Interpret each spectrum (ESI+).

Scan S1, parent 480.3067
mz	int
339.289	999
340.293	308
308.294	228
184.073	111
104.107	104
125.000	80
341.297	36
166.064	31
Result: The ion is C23H47NO7P+. Class: Glycerophospholipids. Retention 780 s. CE 15.

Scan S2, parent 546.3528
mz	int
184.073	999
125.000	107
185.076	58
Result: Fragments: 184.073 C5H15NO4P+, 125.000 C2H6O4P+. C28H53NO7P+; most likely C28H52NO7P as [M+H]+. No structure assigned. Retention 762 s. CE 15.

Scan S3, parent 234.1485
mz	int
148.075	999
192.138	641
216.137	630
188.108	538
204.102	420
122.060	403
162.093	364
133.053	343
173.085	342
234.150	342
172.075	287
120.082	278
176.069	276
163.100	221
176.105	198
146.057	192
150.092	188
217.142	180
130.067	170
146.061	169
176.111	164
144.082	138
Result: Assigned ions: 188.108 C12H14NO+, 148.075 C9H10NO+. The ion is C14H20NO2+. Retention 536 s. CE 15.

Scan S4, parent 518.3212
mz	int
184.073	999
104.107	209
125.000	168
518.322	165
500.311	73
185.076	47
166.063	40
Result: LPC 18:3, C26H48NO7P, [M+H]+; lysophosphatidylcholine by its class-specific fragments. Double-bond position and branching are not determined. Retention 738 s. CE 15.

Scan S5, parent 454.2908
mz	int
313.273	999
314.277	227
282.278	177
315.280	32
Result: [M+H]+ of LPE 16:0, C21H44NO7P (rule-based lipid annotation). The spectrum gives chain length, not branching or attachment site. Retention 771 s. CE 15.

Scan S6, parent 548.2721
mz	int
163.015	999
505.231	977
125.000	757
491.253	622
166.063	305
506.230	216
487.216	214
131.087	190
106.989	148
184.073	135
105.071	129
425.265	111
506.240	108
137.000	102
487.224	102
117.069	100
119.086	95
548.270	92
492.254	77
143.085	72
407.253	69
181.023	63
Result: The ion is C27H44NNaO7P+. Class: Glycerophospholipids. This ion alone may not settle the call. Retention 751 s. CE 15.

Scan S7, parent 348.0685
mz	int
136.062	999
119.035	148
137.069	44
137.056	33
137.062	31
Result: The ion is C10H15N5O7P+. Retention 357 s. CE 15.

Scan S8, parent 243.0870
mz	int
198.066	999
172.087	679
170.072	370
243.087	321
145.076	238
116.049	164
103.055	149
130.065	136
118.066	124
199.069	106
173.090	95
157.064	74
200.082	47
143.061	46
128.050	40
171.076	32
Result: Peaks explained: 198.066 C11H8N3O+, 172.087 C10H10N3+. Putatively lumichrome (C12H10N4O2, [M+H]+): Cc1cc2nc3[nH]c(=O)[nH]c(=O)c3nc2cc1C. Retention 576 s. CE 15.

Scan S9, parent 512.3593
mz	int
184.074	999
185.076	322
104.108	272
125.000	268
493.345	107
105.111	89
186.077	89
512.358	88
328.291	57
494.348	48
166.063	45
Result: No confident match or formula. Retention 793 s. CE 15.

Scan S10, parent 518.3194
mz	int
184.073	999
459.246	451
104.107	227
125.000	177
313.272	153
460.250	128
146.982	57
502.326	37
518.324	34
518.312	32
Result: Main product ions: 146.982 C2H5NaO4P+, 104.107 C5H14NO+. The ion is C24H50NNaO7P+. Class: Glycerophospholipids. Retention 769 s. CE 15.

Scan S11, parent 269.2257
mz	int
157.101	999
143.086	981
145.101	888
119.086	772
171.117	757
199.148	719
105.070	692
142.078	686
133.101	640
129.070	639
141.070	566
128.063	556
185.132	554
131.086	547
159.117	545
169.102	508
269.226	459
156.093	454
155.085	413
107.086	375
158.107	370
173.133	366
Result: The ion is C20H29+. Retention 828 s. CE 15.

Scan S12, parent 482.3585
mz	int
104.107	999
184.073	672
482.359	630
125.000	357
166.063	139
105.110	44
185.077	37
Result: Assigned ions: 184.073 C5H15NO4P+, 104.107 C5H14NO+. [M+H]+ of LPC O-16:0, C24H52NO6P. Retention 783 s. CE 15.

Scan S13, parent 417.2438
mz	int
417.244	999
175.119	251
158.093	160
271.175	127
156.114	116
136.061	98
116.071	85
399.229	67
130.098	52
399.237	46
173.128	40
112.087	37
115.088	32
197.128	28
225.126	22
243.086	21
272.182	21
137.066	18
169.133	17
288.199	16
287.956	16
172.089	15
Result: C17H33N6O6+; most likely C17H32N6O6 as [M+H]+. No structure assigned. Class: Polypeptides. Retention 278 s. CE 15.

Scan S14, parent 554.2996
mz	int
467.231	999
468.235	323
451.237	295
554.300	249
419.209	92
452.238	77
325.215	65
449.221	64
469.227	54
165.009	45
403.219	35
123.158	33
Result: Unknown. Retention 686 s. CE 15.

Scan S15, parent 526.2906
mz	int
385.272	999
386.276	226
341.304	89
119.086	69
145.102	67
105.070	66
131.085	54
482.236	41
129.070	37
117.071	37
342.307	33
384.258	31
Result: Main product ions: 341.304 C21H41O3+, 145.102 C11H13+, 119.086 C9H11+, 105.070 C8H9+. lysophosphatidylethanolamine; LPE 22:6; C27H44NO7P; [M+H]+. Double-bond position and branching are not determined. Retention 747 s. CE 15.

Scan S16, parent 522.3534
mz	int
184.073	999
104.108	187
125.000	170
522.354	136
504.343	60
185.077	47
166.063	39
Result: Fragments: 184.073 C5H15NO4P+, 104.108 C5H14NO+. LPC 18:1, C26H52NO7P, [M+H]+; lysophosphatidylcholine by its class-specific fragments. Retention 777 s. CE 15.

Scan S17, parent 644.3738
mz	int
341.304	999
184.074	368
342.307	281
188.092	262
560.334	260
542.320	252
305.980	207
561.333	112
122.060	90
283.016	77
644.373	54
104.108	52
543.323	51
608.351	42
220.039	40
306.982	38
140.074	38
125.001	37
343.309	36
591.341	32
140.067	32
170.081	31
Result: Fragments: 341.304 C21H41O3+, 184.074 C5H15NO4P+. C29H59NO12P+; most likely C29H58NO12P as [M+H]+. No structure assigned. Retention 802 s. CE 15.
Ranked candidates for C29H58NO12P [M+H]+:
CCCCCCCCCCCCCCCCCC(=O)OCC(O)COP(=O)(O)OCCNCC1(O)OCC(O)C(O)C1O: 32%
CCCCCCCCCCCCCCCCCC(=O)OC(CO)COP(=O)(O)OCCNCC1(O)OCC(O)C(O)C1O: 17%
other: 51%

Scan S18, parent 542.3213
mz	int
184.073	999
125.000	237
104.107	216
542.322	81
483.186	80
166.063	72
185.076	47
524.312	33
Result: Peaks explained: 184.073 C5H15NO4P+, 166.063 C5H13NO3P+, 125.000 C2H6O4P+, 104.107 C5H14NO+. lysophosphatidylcholine; LPC 20:5; C28H48NO7P; [M+H]+. Retention 733 s. CE 15.

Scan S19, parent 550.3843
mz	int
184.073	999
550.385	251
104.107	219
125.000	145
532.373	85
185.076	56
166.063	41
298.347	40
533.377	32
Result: Fragment formulas: 184.073 C5H15NO4P+, 104.107 C5H14NO+. LPC 20:1, C28H56NO7P, [M+H]+; lysophosphatidylcholine by its class-specific fragments. Double-bond position and branching are not determined. Retention 819 s. CE 15.

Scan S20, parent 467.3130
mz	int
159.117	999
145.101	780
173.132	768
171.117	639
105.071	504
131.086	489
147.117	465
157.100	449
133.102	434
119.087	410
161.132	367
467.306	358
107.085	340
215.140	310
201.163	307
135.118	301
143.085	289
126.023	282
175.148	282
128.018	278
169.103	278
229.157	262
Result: The ion is C30H43O4+. Class: Prenol lipids. Retention 688 s. CE 15.

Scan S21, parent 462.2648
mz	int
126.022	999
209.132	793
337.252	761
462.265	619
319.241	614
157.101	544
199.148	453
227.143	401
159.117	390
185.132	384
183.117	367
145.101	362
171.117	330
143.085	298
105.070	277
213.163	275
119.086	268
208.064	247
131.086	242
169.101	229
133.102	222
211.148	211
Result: Fragments: 337.252 C24H33O+, 319.241 C24H31+, 209.132 C16H17+, 199.148 C15H19+, 157.101 C12H13+, 126.022 C2H8NO3S+. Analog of FA 22:6 amide of taurine; mass difference +26.0157, +C2H2. So [M+H]+ of C26H39NO4S. Most simply C2H2 more (two carbons and a double bond), position undetermined. The link is tentative. Retention 651 s. CE 15.

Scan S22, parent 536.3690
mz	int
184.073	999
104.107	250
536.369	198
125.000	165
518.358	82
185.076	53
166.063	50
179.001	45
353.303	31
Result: Fragments are those of a lysophosphatidylcholine. Mass fits LPC 19:1, C27H54NO7P, as [M+H]+. Double-bond position and branching are not determined. Retention 798 s. CE 15.

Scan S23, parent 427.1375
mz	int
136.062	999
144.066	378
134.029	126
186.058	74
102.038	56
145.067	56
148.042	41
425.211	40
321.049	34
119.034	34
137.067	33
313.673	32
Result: Assigned ions: 186.058 C8H12NO2S+, 148.042 C5H10NO2S+, 144.066 C6H10NO3+, 136.062 C5H6N5+, 102.038 C4H8NS+. C16H23N6O6S+; most likely C16H22N6O6S as [M+H]+. No structure assigned. Class: 5'-deoxyribonucleosides. Retention 283 s. CE 15.
Ranked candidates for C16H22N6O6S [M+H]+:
CC(=O)NC(CCSCC1OC(n2cnc3c(N)ncnc32)C(O)C1O)C(=O)O (in silico): 21%
other: 79%

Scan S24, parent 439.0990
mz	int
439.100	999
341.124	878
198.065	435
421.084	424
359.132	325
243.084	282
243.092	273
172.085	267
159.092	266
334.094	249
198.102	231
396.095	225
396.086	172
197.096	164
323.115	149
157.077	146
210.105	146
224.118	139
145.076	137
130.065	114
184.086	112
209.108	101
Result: C17H20N4O8P+; most likely C17H19N4O8P as [M+H]+. No structure assigned. Retention 250 s. CE 15.

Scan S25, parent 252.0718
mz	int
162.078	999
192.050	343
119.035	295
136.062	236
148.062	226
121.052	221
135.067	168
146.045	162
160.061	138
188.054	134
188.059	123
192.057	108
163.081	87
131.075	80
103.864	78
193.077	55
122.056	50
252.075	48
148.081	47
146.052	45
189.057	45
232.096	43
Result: The ion is C9H10N5O4+. Class: Carboxylic acids and derivatives. May be an in-source fragment. Retention 261 s. CE 15.

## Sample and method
Mass spectrometer: Waters SYNAPT G2-S
